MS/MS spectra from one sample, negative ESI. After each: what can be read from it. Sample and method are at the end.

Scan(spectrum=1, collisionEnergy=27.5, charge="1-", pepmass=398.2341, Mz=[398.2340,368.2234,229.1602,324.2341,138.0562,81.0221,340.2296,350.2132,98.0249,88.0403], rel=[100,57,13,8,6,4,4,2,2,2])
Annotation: C24H32NO4-; most likely C24H33NO4 as [M-H]-. No structure assigned.
Annotated peaks: 398.2340 C24H32NO4- precursor; 368.2234 C23H30NO3-; 340.2296 C22H30NO2-; 324.2341 C22H30NO-; 229.1602 C16H21O-; 138.0562 C7H8NO2-
Candidates for C24H33NO4 [M-H]-, with the chance of each: Beauversetin, CC=CC=CC1C(C)=CC2CC(C)CCC2C1(C)C(O)=C1C(=O)NC(CO)C1=O, p=40%; CC=CC=CC1C=CC2CC(C)CCC2C1(C)C(O)=C1C(=O)C(CO)N(C)C1=O, p=32%; other, p=28%

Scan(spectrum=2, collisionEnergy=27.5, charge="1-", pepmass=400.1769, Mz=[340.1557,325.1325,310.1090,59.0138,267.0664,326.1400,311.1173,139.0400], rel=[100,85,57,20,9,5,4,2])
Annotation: Composition C22H26NO6-; not identified further.
Annotated peaks: 340.1557 C20H22NO4-; 326.1400 C19H20NO4-; 325.1325 C19H19NO4-•; 310.1090 C18H16NO4-; 267.0664 C16H11O4-; 59.0138 C2H3O2-

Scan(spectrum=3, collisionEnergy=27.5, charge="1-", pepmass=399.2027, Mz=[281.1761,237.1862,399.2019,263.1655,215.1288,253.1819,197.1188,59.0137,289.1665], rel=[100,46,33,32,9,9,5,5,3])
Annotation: Tentative composition C20H31O8-.
Annotated peaks: 399.2019 C20H31O8- precursor; 281.1761 C16H25O4-; 263.1655 C16H23O3-; 253.1819 C15H25O3-; 237.1862 C15H25O2-; 215.1288 C11H19O4-; 197.1188 C11H17O3-; 59.0137 C2H3O2-
Candidates for C20H32O8 [M-H]-, with the chance of each: Berkeleylactone G, CC1OC(=O)C=CC(O)C(OC(=O)CCC(=O)O)CCCCCCCCC1O, p=17%; other, p=83%

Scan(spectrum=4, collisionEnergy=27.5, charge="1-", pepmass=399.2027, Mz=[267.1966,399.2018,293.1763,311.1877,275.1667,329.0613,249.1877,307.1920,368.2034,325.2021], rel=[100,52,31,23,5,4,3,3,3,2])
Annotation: Tentative composition C20H31O8-.
Annotated peaks: 399.2018 C20H31O8- precursor; 311.1877 C17H27O5-; 293.1763 C17H25O4-; 275.1667 C17H23O3-; 267.1966 C16H27O3-

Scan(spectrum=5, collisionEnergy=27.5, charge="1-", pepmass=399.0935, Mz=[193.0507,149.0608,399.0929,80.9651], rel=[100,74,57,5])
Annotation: C17H19O11-; most likely C17H20O11 as [M-H]-. No structure assigned.
Annotated peaks: 399.0929 C17H19O11- precursor; 193.0507 C10H9O4-; 149.0608 C9H9O2-

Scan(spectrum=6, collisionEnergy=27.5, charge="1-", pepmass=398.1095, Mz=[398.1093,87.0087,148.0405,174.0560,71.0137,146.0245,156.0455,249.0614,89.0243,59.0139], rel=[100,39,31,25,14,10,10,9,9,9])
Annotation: Composition C17H20NO10-; not identified further.
Annotated peaks: 398.1093 C17H20NO10- precursor; 249.0614 C9H13O8-; 174.0560 C10H8NO2-; 156.0455 C10H6NO-; 148.0405 C8H6NO2-; 89.0243 C3H5O3-; 87.0087 C3H3O3-; 71.0137 C3H3O2-; 59.0139 C2H3O2-

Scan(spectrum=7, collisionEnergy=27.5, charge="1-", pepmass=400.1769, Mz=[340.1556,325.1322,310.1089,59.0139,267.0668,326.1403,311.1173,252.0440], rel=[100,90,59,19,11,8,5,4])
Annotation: Composition C22H26NO6-; not identified further.
Annotated peaks: 340.1556 C20H22NO4-; 326.1403 C19H20NO4-; 325.1322 C19H19NO4-•; 310.1089 C18H16NO4-; 267.0668 C16H11O4-; 59.0139 C2H3O2-

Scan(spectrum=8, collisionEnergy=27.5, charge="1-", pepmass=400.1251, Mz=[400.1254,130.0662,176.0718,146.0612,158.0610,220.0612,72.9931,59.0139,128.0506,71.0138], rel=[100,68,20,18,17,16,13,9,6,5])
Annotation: C17H22NO10-; most likely C17H23NO10 as [M-H]-. No structure assigned.
Annotated peaks: 400.1254 C17H22NO10- precursor; 220.0612 C11H10NO4-; 176.0718 C10H10NO2-; 158.0610 C10H8NO-; 146.0612 C9H8NO-; 130.0662 C9H8N-; 128.0506 C9H6N-; 72.9931 C2HO3-; 71.0138 C3H3O2-; 59.0139 C2H3O2-

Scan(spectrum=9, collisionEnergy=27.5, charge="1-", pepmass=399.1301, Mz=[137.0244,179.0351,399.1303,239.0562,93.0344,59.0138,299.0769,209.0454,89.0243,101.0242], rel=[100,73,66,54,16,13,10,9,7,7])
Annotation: C18H23O10-; most likely C18H24O10 as [M-H]-. No structure assigned.
Annotated peaks: 399.1303 C18H23O10- precursor; 299.0769 C13H15O8-; 239.0562 C11H11O6-; 209.0454 C10H9O5-; 179.0351 C9H7O4-; 137.0244 C7H5O3-; 101.0242 C4H5O3-; 93.0344 C6H5O-; 89.0243 C3H5O3-; 59.0138 C2H3O2-

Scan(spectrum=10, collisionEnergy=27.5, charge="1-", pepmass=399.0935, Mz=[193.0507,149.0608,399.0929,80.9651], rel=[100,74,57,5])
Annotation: C17H19O11-; most likely C17H20O11 as [M-H]-. No structure assigned.
Annotated peaks: 399.0929 C17H19O11- precursor; 193.0507 C10H9O4-; 149.0608 C9H9O2-

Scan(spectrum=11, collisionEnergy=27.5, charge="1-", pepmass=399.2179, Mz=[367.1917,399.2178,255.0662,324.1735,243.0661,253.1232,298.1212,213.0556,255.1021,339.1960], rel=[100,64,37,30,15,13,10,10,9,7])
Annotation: C24H31O5-; most likely C24H32O5 as [M-H]-. No structure assigned.
Annotated peaks: 399.2178 C24H31O5- precursor; 367.1917 C23H27O4-; 339.1960 C22H27O3-; 324.1735 C21H24O3-•; 298.1212 C18H18O4-•; 255.1021 C16H15O3-; 255.0662 C15H11O4-; 253.1232 C17H17O2-; 243.0661 C14H11O4-; 213.0556 C13H9O3-
Candidates for C24H32O5 [M-H]-, with the chance of each: COC(=O)c1c(O)c2c(c(O)c1CC=C(C)C)OC(C)(CCCC=C(C)C)C=C2 (in silico), p=9%; COC(=O)c1c(O)c(CC=C(C)C)c(OC)c2c1C=CC(C)(CCC=C(C)C)O2 (in silico), p=3%; other, p=88%

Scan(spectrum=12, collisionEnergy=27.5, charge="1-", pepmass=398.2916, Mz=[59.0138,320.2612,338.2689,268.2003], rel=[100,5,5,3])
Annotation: Composition C22H40NO5-; not identified further.
Annotated peaks: 338.2689 C20H36NO3-; 59.0138 C2H3O2-

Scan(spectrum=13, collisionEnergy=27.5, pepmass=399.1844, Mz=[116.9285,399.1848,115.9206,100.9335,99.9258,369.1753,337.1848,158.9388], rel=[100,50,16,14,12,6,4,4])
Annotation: No annotation.

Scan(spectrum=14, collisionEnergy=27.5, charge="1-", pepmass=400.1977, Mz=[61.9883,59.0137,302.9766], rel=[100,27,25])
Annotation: Composition C19H30NO8-; not identified further.
Annotated peaks: 59.0137 C2H3O2-

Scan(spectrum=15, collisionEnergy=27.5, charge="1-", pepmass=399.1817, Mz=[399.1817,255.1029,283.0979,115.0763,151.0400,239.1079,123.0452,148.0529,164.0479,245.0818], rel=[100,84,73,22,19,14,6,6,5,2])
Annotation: Tentative composition C23H27O6-.
Annotated peaks: 399.1817 C23H27O6- precursor; 283.0979 C17H15O4-; 255.1029 C16H15O3-; 239.1079 C16H15O2-; 151.0400 C8H7O3-; 123.0452 C7H7O2-; 115.0763 C6H11O2-

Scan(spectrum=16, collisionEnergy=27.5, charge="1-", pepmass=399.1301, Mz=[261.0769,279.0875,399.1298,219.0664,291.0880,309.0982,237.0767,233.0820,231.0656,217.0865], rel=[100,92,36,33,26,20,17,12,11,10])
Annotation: C18H23O10-; most likely C18H24O10 as [M-H]-. No structure assigned. Likely class: Organooxygen compounds.
Annotated peaks: 399.1298 C18H23O10- precursor; 309.0982 C15H17O7-; 291.0880 C15H15O6-; 279.0875 C14H15O6-; 261.0769 C14H13O5-; 237.0767 C12H13O5-; 233.0820 C13H13O4-; 231.0656 C13H11O4-; 219.0664 C12H11O4-; 217.0865 C13H13O3-

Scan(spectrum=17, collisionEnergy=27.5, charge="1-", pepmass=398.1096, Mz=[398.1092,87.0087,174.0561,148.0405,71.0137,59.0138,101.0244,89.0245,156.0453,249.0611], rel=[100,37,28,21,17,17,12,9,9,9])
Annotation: C17H20NO10-; most likely C17H21NO10 as [M-H]-. No structure assigned.
Annotated peaks: 398.1092 C17H20NO10- precursor; 249.0611 C9H13O8-; 174.0561 C10H8NO2-; 156.0453 C10H6NO-; 148.0405 C8H6NO2-; 101.0244 C4H5O3-; 89.0245 C3H5O3-; 87.0087 C3H3O3-; 71.0137 C3H3O2-; 59.0138 C2H3O2-

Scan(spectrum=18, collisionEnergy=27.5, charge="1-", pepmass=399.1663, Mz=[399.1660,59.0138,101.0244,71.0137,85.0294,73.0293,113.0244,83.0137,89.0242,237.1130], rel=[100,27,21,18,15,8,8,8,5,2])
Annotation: C19H27O9-; most likely C19H28O9 as [M-H]-. No structure assigned.
Annotated peaks: 399.1660 C19H27O9- precursor; 237.1130 C13H17O4-; 113.0244 C5H5O3-; 101.0244 C4H5O3-; 89.0242 C3H5O3-; 85.0294 C4H5O2-; 83.0137 C4H3O2-; 73.0293 C3H5O2-; 71.0137 C3H3O2-; 59.0138 C2H3O2-

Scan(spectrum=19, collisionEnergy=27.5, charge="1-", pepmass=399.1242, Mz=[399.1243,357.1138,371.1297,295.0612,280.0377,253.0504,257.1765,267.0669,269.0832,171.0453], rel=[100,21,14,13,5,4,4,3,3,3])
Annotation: C25H19O5-; most likely C25H20O5 as [M-H]-. No structure assigned.
Annotated peaks: 399.1243 C25H19O5- precursor; 371.1297 C24H19O4-; 357.1138 C23H17O4-; 295.0612 C17H11O5-; 269.0832 C16H13O4-; 267.0669 C16H11O4-; 253.0504 C15H9O4-; 171.0453 C11H7O2-
Candidates for C25H20O5 [M-H]-, with the chance of each: Cc1c(O)c(C(=O)C=Cc2ccccc2)c2c(c1O)C(c1ccccc1)CC(=O)O2, p=10%; Cc1c(O)c2c(c3c1OC(O)C=C3c1ccccc1)OC(c1ccccc1)CC2=O, p=5%; other, p=85%

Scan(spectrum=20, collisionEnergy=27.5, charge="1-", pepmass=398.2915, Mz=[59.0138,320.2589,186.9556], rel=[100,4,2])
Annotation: Composition C22H40NO5-; not identified further.
Annotated peaks: 320.2589 C20H34NO2-; 59.0138 C2H3O2-

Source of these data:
Source given for the study: Coptis chinensis
Instrument: Q Exactive
Title: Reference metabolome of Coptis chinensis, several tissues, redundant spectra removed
